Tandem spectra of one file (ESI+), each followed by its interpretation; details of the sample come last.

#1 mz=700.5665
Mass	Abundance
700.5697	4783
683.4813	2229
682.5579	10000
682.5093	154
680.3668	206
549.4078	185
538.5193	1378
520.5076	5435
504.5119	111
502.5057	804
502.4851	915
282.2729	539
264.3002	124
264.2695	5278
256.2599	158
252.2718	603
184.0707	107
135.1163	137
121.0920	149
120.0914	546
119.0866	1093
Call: Level 3: HexCer 18:1;O2/16:0 | C40H77NO8 | [M+H]+. RT = 6.1 min.
Annotated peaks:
m/z 119.0866 C9H11+
m/z 264.2695 C18H34N+
m/z 502.4851 C30H64NO4+
m/z 520.5076 C34H66NO2+
m/z 538.5193 C34H68NO3+
m/z 700.5697 precursor

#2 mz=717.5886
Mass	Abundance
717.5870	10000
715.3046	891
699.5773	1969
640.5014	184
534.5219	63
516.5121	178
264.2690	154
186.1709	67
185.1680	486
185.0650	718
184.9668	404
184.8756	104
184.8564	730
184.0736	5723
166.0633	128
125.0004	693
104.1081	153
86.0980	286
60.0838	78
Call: SM 35:1;O2, C40H81N2O6P, [M+H]+; sphingomyelin by its class-specific fragments. RT = 6.1 min.
Annotated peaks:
m/z 125.0004 C2H6O4P+
m/z 184.0736 C5H15NO4P+
m/z 699.5773 C40H80N2O5P+
m/z 717.5870 precursor

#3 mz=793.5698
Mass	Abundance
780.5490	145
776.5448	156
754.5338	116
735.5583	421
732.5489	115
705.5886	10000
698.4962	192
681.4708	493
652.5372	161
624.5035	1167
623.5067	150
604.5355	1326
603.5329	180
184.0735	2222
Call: No annotation. RT = 6.1 min

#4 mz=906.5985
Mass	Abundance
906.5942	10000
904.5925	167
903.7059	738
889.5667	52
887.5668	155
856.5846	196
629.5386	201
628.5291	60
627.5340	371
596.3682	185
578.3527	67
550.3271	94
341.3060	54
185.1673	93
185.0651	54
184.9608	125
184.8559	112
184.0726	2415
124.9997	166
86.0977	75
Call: Level 3: PC 46:12 | C54H84NO8P | [M+H]+. Sum composition; the individual chains are not resolved. RT = 5.9 min.
Annotated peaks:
m/z 124.9997 C2H6O4P+
m/z 184.0726 C5H15NO4P+
m/z 596.3682 C32H55NO7P+
m/z 627.5340 C41H71O4+
m/z 856.5846 C50H83NO8P+

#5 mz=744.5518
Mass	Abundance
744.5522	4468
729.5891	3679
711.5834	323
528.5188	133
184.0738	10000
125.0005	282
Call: The ion is C41H79NO8P+. Likely class: Glycerophospholipids. RT = 5.9 min.
Annotated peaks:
m/z 184.0738 C5H15NO4P+
m/z 744.5522 precursor

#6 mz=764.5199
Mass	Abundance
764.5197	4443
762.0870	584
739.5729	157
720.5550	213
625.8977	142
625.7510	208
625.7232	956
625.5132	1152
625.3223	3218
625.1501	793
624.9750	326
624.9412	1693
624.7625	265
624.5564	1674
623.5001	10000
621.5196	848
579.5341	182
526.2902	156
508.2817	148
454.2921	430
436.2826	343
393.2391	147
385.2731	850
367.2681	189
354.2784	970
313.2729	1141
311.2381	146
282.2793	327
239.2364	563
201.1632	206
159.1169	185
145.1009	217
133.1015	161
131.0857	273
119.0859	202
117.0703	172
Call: phosphatidylethanolamine; PE 38:6; C43H74NO8P; [M+H]+. RT = 6.2 min.
Annotated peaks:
m/z 239.2364 C16H31O+
m/z 313.2729 C19H37O3+
m/z 454.2921 C21H45NO7P+
m/z 764.5197 precursor

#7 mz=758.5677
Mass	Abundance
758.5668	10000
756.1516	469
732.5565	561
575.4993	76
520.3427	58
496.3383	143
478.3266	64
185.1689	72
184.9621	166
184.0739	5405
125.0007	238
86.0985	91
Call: phosphatidylcholine; PC 34:2; C42H80NO8P; [M+H]+. Only the total of carbons and double bonds is known. RT = 6.1 min.
Annotated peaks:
m/z 125.0007 C2H6O4P+
m/z 184.0739 C5H15NO4P+
m/z 732.5565 C40H79NO8P+
m/z 758.5668 precursor

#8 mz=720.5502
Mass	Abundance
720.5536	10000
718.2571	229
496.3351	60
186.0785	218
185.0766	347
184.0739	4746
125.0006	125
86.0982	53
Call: PC 31:0, C39H78NO8P, [M+H]+; phosphatidylcholine by its class-specific fragments. RT = 6.1 min.
Annotated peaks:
m/z 184.0739 C5H15NO4P+
m/z 720.5536 precursor

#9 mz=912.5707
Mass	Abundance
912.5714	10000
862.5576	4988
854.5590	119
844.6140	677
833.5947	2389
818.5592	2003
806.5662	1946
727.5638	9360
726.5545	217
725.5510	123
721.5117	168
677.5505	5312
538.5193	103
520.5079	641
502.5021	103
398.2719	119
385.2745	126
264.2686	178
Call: [M+H]+ of PS 46:10, C52H82NO10P (rule-based lipid annotation). Only the total of carbons and double bonds is known. RT = 5.9 min.
Annotated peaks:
m/z 520.5079 C34H66NO2+
m/z 862.5576 C48H81NO10P+
m/z 912.5714 precursor

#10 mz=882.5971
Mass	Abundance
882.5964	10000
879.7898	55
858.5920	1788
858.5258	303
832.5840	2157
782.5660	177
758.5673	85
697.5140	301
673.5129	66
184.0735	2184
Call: Level 3: PC 44:10 | C52H84NO8P | [M+H]+. Only the total of carbons and double bonds is known. RT = 6.1 min.
Annotated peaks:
m/z 184.0735 C5H15NO4P+
m/z 697.5140 C40H74O7P+
m/z 832.5840 C48H83NO8P+
m/z 882.5964 precursor

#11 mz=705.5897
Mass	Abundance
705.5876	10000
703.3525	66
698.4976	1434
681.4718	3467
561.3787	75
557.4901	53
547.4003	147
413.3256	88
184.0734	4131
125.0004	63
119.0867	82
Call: Lipid: SM 34:0;O2 (C39H81N2O6P, [M+H]+). Only the total of carbons and double bonds is known. RT = 6.1 min.
Annotated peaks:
m/z 184.0734 C5H15NO4P+
m/z 705.5876 precursor

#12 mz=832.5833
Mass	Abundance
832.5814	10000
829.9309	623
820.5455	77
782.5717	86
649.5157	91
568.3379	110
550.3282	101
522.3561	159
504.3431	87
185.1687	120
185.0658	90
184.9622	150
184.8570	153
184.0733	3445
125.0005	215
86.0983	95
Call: Level 3: PC 40:7 | C48H82NO8P | [M+H]+. May be an in-source fragment of scan 10. RT = 6.1 min.
Annotated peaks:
m/z 125.0005 C2H6O4P+
m/z 184.0733 C5H15NO4P+
m/z 832.5814 precursor

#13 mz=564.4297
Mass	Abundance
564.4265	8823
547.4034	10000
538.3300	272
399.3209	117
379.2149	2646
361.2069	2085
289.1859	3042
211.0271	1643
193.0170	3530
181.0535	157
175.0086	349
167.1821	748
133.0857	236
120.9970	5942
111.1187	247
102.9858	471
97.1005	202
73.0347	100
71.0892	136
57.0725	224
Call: The ion is C30H62NO6S+. Likely class: Carboxylic acids and derivatives. RT = 5.8 min.
Annotated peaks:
m/z 102.9858 C3H3O2S+
m/z 193.0170 C6H9O5S+
m/z 211.0271 C6H11O6S+
m/z 379.2149 C18H35O6S+
m/z 547.4034 C30H59O6S+
m/z 564.4265 precursor

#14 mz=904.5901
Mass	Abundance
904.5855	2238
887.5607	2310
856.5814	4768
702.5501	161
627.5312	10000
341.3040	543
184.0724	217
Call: The ion is C47H87NO13P+. Likely class: Glycerophospholipids. RT = 5.9 min.
Annotated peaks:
m/z 341.3040 C21H41O3+
m/z 887.5607 C47H84O13P+
m/z 904.5855 precursor

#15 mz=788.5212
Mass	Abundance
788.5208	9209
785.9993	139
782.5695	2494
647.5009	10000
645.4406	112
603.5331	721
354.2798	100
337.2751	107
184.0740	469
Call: [M+H]+ of PE 40:8, C45H74NO8P (rule-based lipid annotation). RT = 5.9 min.
Annotated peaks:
m/z 603.5331 C39H71O4+
m/z 788.5208 precursor

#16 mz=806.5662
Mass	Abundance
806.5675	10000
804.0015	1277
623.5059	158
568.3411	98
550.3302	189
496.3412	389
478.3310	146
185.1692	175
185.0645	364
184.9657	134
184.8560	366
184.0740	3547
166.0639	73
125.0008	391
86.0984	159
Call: Lipid: PC 38:6 (C46H80NO8P, [M+H]+). RT = 6.0 min.
Annotated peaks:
m/z 125.0008 C2H6O4P+
m/z 184.0740 C5H15NO4P+
m/z 478.3310 C24H49NO6P+
m/z 550.3302 C30H49NO6P+
m/z 806.5675 precursor

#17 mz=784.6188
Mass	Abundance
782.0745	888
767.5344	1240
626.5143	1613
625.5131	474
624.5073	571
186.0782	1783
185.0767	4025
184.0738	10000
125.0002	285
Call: Precursor ion composition C45H87NO7P+; no structure assigned. RT = 6.2 min.
Annotated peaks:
m/z 184.0738 C5H15NO4P+
m/z 626.5143 C33H73NO7P+

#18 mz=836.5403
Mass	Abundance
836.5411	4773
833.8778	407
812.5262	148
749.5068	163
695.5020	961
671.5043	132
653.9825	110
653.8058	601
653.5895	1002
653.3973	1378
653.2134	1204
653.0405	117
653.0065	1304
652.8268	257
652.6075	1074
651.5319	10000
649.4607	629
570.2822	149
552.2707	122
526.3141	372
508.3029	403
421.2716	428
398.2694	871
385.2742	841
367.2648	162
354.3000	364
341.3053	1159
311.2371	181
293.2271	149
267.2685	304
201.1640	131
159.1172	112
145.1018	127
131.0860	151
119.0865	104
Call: [M+H]+ of PS 40:6, C46H78NO10P (rule-based lipid annotation). Sum composition; the individual chains are not resolved. RT = 5.8 min.
Annotated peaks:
m/z 341.3053 C21H41O3+
m/z 508.3029 C24H47NO8P+
m/z 649.4607 C38H66O6P+
m/z 652.6075 C44H78NO2+
m/z 653.5895 C44H77O3+
m/z 695.5020 C40H72O7P+
m/z 836.5411 precursor

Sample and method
Species: Mus musculus
Sample metadata: sex: male; time: 1 year old; method: QTOF positive mode; material: retinal tissue
Study: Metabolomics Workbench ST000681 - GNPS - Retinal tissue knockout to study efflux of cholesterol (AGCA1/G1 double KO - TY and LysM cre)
